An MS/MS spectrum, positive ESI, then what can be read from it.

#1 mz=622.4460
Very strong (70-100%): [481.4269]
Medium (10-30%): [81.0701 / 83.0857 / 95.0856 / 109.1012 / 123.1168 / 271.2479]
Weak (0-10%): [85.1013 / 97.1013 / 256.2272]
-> Lipid: PE 27:0 (C32H64NO8P, [M+H]+). It comes off at 328 s.
Peak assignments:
- m/z 481.4269 C30H57O4+ (loss of C2H8NO4P)
- m/z 256.2272 C15H30NO2+
- m/z 123.1168 C9H15+
- m/z 109.1012 C8H13+
- m/z 97.1013 C7H13+
- m/z 95.0856 C7H11+
- m/z 85.1013 C6H13+
- m/z 83.0857 C6H11+
- m/z 81.0701 C6H9+

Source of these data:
Source: Bacillus cereus
Mass spectrometer: Q Exactive
Preparation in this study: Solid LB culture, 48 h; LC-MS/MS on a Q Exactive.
Time: 48 h
Strain: AH187
Medium: LB agar
Genotype: tasA mutant
Title: Baccereus
Tags: Bacillus cereus mutants
